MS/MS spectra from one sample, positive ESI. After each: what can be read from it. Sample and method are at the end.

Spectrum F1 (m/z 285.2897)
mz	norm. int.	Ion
57.0703	105	C4H9+
198.2215	445	C13H28N+ (C4H9NO lost)
240.2320	1000	C15H30NO+ (C2H7N lost)
244.2270	62
285.2892	545	C17H37N2O+ (precursor)
The ion is C17H37N2O+. (p = 0.99). tR 5.8 min.
Candidates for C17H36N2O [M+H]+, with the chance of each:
  N-[3-(Dimethylamino)propyl]dodecanamide, CCCCCCCCCCCC(=O)NCCCN(C)C, p=0.30
  N-[2-(dimethylamino)ethyl]tridecanamide, CCCCCCCCCCCCC(=O)NCCN(C)C, p=0.05
  not listed, p=0.65

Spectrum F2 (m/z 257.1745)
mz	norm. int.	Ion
71.0858	584	C5H11+
79.0541	47	C6H7+
81.0701	86	C6H9+
83.0490	43	C5H7O+
95.0855	180	C7H11+
99.0804	759	C6H11O+
107.0491	153	C7H7O+
119.0854	56	C9H11+
123.0801	156	C8H11O+
140.0683	388
151.1481	56	C11H19+
155.0706	57	C8H11O3+
159.0200	60
197.1535	1000	C12H21O2+ (C2H4O2 lost)
221.1536	56	C14H21O2+ (2 H2O lost)
239.1638	232	C14H23O3+ (H2O lost)
257.1750	77	C14H25O4+ (precursor)
The ion is C14H25O4+. (p = 0.99). tR 5.8 min.

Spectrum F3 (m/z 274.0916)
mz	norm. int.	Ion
60.0448	190	C2H6NO+
84.0444	48	C4H6NO+
103.0390	69	C4H7O3+
112.0394	45	C5H6NO2+
121.0284	1000	C7H5O2+
133.1567	45
138.0549	68	C7H8NO2+
140.0704	49	C7H10NO2+
150.0552	82	C8H8NO2+
151.0392	185	C8H7O3+
154.0502	53	C7H8NO3+
166.0496	69	C8H8NO3+
167.0336	393	C8H7O4+
172.0607	87	C7H10NO4+
178.0494	48	C9H8NO3+ (C2H8O4 lost)
179.0340	101	C9H7O4+ (C2H9NO3 lost)
196.0607	90	C9H10NO4+ (C2H6O3 lost)
197.0448	386	C9H9O5+ (C2H7NO2 lost)
214.0713	75	C9H12NO5+ (C2H4O2 lost)
215.0563	69
274.0923	216	C11H16NO7+ (precursor)
The ion is C11H16NO7+. Class: Organooxygen compounds. (p = 1.00). tR 5.1 min.

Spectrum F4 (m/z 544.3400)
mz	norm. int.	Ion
60.0812	44	C3H10N+
86.0964	197	C5H12N+
104.1068	870	C5H14NO+
184.0732	1000	C5H15NO4P+
265.9705	42
544.3406	128	C28H51NO7P+ (precursor)
Fragments are those of a lysophosphatidylcholine. Mass fits LPC 20:4, C28H50NO7P, as [M+H]+. tR 6.9 min.

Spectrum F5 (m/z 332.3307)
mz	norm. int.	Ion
58.0656	179	C3H8N+
91.0542	511	C7H7+
240.2682	234	C16H34N+ (C7H8 lost)
332.3309	1000	C23H42N+ (precursor)
The ion is C23H42N+. (p = 1.00). tR 7.2 min.

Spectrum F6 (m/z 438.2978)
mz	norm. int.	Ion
84.0812	63	C5H10N+
155.0113	56	C3H8O5P+
266.2840	1000	C18H36N+
284.2948	467	C18H38NO+
420.2898	236
438.2953	239	C21H45NO6P+ (precursor)
Lipid LPE O-16:1 (C21H44NO6P, [M+H]+), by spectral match. tR 7.1 min.

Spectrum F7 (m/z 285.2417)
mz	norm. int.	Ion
57.0339	99	C3H5O+
57.0703	490	C4H9+
67.0547	68	C5H7+
69.0703	106	C5H9+
71.0857	479	C5H11+
81.0700	105	C6H9+
83.0859	60	C6H11+
85.0445	45
85.1013	299	C6H13+
89.0596	75
95.0853	337	C7H11+
106.0209	41
109.1014	103	C8H13+
183.1485	52
229.2154	60	C14H29O2+ (C3H4O lost)
251.3105	44
285.2416	1000	C17H33O3+ (precursor)
The ion is C17H33O3+. Class: Glycerolipids. (p = 1.00). tR 6.4 min.

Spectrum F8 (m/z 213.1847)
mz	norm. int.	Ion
55.0547	262	C4H7+
57.0703	171	C4H9+
59.0495	43	C3H7O+
67.0545	108	C5H7+
69.0701	356	C5H9+
71.0493	62	C4H7O+
71.0858	94	C5H11+
73.0652	43	C4H9O+
79.0543	65	C6H7+
81.0700	413	C6H9+
83.0492	45	C5H7O+
83.0856	619	C6H11+
84.9598	41
85.0650	75	C5H9O+
93.0699	236	C7H9+
95.0854	267	C7H11+
97.0648	216	C6H9O+
97.1011	477	C7H13+
107.0855	503	C8H11+
109.1011	112	C8H13+
111.0803	197	C7H11O+
111.1170	50	C8H15+
121.1011	358
123.1168	82	C9H15+ (C4H10O2 lost)
125.0960	121	C8H13O+ (C5H12O lost)
131.9297	107
135.1166	138	C10H15+ (C3H10O2 lost)
139.1115	51	C9H15O+ (C4H10O lost)
149.9404	237
163.1480	1000	C12H19+ (CH6O2 lost)
164.1512	63
181.1586	436	C12H21O+ (CH4O lost)
213.1844	53	C13H25O2+ (precursor)
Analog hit: 12-Hydroxy lauric acid | O=C(O)CCCCCCCCCCCO | [M+H-H2O]+ | delta +14.0157 | +CH2. That gives C13H25O2+. Reads as one more CH2 (methylated form or homolog). tR 6.9 min.

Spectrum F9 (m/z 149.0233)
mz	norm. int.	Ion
65.0390	39	C5H5+ (C3O3 lost)
67.0295	9
79.0183	14	C5H3O+ (C3H2O2 lost)
81.0447	10
86.0257	13
93.0332	12	C6H5O+ (C2O2 lost)
93.0698	32
105.0332	12	C7H5O+ (CO2 lost)
107.0605	43
107.0855	34
108.0557	26
109.0761	37
110.0839	33
121.0283	222	C7H5O2+ (CO lost)
121.0760	30
121.1012	13
122.0713	11
149.0234	1000	C8H5O3+ (precursor)
The ion is C8H5O3+. May be an in-source fragment. (p = 1.00). tR 7.5 min.

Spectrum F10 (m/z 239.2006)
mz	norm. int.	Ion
55.0546	40
57.0703	65
67.0547	128
69.0702	122	C5H9+
81.0701	213	C6H9+
83.0858	127	C6H11+
89.0597	115
93.0699	107	C7H9+
95.0854	268	C7H11+
97.1011	115	C7H13+
105.0699	95	C8H9+
107.0857	181	C8H11+
109.1012	284	C8H13+
111.0805	62	C7H11O+
119.0853	238	C9H11+
121.1012	116	C9H13+
123.1164	185	C9H15+
133.1012	282
135.1169	63	C10H15+
137.0959	88	C9H13O+
147.1168	153
149.1326	41	C11H17+ (C4H10O2 lost)
161.1324	93	C12H17+ (C3H10O2 lost)
163.1481	92	C12H19+ (C3H8O2 lost)
165.1639	176	C12H21+ (C3H6O2 lost)
189.1637	1000	C14H21+ (CH6O2 lost)
207.1745	679	C14H23O+ (CH4O lost)
239.2000	85	C15H27O2+ (precursor)
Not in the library, but it fragments like FA 14:1 methyl ester offset by -2.0157 = -H2. Ion C15H27O2+, neutral C15H26O2. Suggests two fewer hydrogens (one more ring or double bond). The scaffold is a hypothesis. tR 7.1 min.

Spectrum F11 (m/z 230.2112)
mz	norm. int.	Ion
69.0702	40	C5H9+
70.0655	64	C4H8N+
83.0856	44	C6H11+
86.0965	835	C5H12N+
88.0214	53
144.0443	574
184.2060	1000	C12H26N+ (CH2O2 lost)
230.2114	42	C13H28NO2+ (precursor)
Ion C13H28NO2+, likely [M+H]+ of C13H27NO2; structure open. Class: Carboxylic acids and derivatives. (p = 0.99). tR 5.6 min.
Candidates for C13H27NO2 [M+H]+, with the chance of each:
  2-amino-tridecanoic acid, CCCCCCCCCCCC(N)C(=O)O, p=0.19
  CCCCCCCNC(C(=O)O)C(C)CC, p=0.15
  not listed, p=0.66

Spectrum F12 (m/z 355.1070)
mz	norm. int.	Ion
243.0870	212	C12H11N4O2+
244.0950	191	C12H12N4O2+•
257.1022	147	C13H13N4O2+ (CH6O3S lost)
259.1185	956	C13H15N4O2+ (CH4O3S lost)
260.1211	43
305.0695	1000	C13H13N4O3S+ (CH6O2 lost)
323.0801	89	C13H15N4O4S+ (CH4O lost)
Ion C14H19N4O5S+, likely [M+H]+ of C14H18N4O5S; structure open. (p = 0.97). tR 5.3 min.

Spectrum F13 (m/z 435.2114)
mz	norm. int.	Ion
68.9290	45
80.9482	65
115.0756	415	C6H11O2+
146.9819	348	C2H5NaO4P+
174.1748	46
183.0110	50
221.0547	100	C6H15NaO5P+
321.1434	1000	C12H27NaO6P+
433.1458	66
Ion C18H37NaO8P+, likely [M+Na]+ of C18H37O8P; structure open. (p = 0.97). tR 7.1 min.
Candidates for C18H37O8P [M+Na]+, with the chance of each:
  bis(2-butoxyethyl) 2-(4-oxobutoxy)ethyl phosphate, CCCCOCCOP(=O)(OCCOCCCC)OCCOCCCC=O, p=0.11
  CCCCOCCOP(=O)(OCCOCCCC)OCCOC(=O)CCC (in silico), p=0.08
  CCCCOCCOP(=O)(OCCOCCCC)OCCOC(=O)C(C)C (in silico), p=0.03
  not listed, p=0.78

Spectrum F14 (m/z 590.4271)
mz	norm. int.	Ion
57.0704	165	C4H9+
71.0858	386	C5H11+
85.1013	176	C6H13+
87.0441	141	C4H7O2+
89.0597	1000
121.0646	258	C8H9O+
131.0697	49	C6H11O3+
133.0859	538
147.0806	104	C10H11O+
165.0913	185	C10H13O2+
177.1122	159
247.2059	238	C17H27O+
291.2314	234	C19H31O2+
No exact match. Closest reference: Nonoxynol-9, CCCCCCCCCc1ccc(OCCOCCOCCOCCOCCOCCOCCOCCOCCO)cc1 ([M+NH4]+ 634.4525), shifted by -44.0262 (-C2H4O). Formula C31H56O9, [M+NH4]+. The formula is firmer than the structure. tR 7.6 min.

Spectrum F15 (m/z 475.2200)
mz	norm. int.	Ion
70.0654	1000	C4H8N+
72.0811	180	C4H10N+
150.0580	137	C5H12NO2S+
199.1075	415	C9H15N2O3+
227.1022	698	C10H15N2O4+
249.1265	58
326.1707	163	C15H24N3O5+
475.2235	43	C20H35N4O7S+ (precursor)
Ion C20H35N4O7S+, likely [M+H]+ of C20H34N4O7S; structure open. Class: Polypeptides. (p = 0.98). tR 5.1 min.
Candidates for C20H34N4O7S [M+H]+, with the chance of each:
  CSCCC(NC(=O)C(NC(=O)C(CCC(=O)O)NC(=O)C1CCCN1)C(C)C)C(=O)O (in silico), p=0.21
  not listed, p=0.79

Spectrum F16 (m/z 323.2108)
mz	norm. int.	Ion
71.0855	51	C5H11+
80.9481	46
83.0857	58	C6H11+
91.0542	1000	C7H7+
97.9508	41
181.1009	73	C14H13+
198.1278	339	C14H16N+
323.2144	427	C21H27N2O+ (precursor)
Ion C21H27N2O+, likely [M+H]+ of C21H26N2O; structure open. (p = 0.98). tR 7.3 min.
Candidates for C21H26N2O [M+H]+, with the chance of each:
  3-Cyclohexyl-1,1-dibenzylurea, O=C(NC1CCCCC1)N(Cc1ccccc1)Cc1ccccc1, p=0.35
  not listed, p=0.65

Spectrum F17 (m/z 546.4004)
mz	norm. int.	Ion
57.0704	187	C4H9+
71.0858	402	C5H11+
85.1013	214	C6H13+
87.0442	72	C4H7O2+
89.0598	1000
104.1067	47
121.0648	310	C8H9O+
133.0859	655
147.0807	107	C10H11O+
165.0910	203	C10H13O2+
177.1124	173
209.1181	53	C12H17O3+
247.2056	194	C17H27O+
291.2313	230	C19H31O2+
403.2323	99	C20H35O8+
529.3726	67	C29H53O8+ (NH3 lost)
Level 3: related to the [M+NH4]+ ion of Nonoxynol-9, CCCCCCCCCc1ccc(OCCOCCOCCOCCOCCOCCOCCOCCOCCO)cc1, with -C4H8O2 (-88.0524 Da). Likely C29H52O8, observed as [M+NH4]+. tR 7.7 min.

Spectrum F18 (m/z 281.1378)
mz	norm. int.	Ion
57.0339	143	C3H5O+
61.0288	114	C2H5O2+
69.0338	361	C4H5O+
81.0338	52	C5H5O+
83.0492	128	C5H7O+
85.0285	138	C4H5O2+
91.0389	108	C3H7O3+
107.0855	460	C8H11+
111.0441	117	C6H7O2+
119.0855	90	C9H11+
129.0543	104	C6H9O3+
135.0803	1000	C9H11O+
147.0650	69	C6H11O4+
216.9505	44
The ion is C15H21O5+. (p = 1.00). tR 6.6 min.
Candidates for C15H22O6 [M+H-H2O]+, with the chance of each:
  Cc1ccc(C2OC(CO)C(O)C(C(O)CO)O2)cc1C, p=0.27
  Cc1ccc(C2OCC(O)C(C(O)C(O)CO)O2)cc1C, p=0.09
  Cc1ccc(C2OCC(O)C(C(O)C(O)CO)O2)c(C)c1, p=0.07
  not listed, p=0.57

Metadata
Source given for the study: food fermentation metagenome
Acquired on: Q Exactive
Preparation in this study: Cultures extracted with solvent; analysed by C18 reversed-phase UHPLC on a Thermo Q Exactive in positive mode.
Study design: Untargeted metabolomics of cheese-associated microbial cultures, including bacterial and fungal isolates grown alone and in co-culture with E. coli strains. The design includes monocultures and pairwise co-cultures plus solvent, wash and standard runs.
Treatment: monoculture
Method: C18 RP-UHPLC positive, Q Exactive
Data set: cheese cultures - Jan 2018
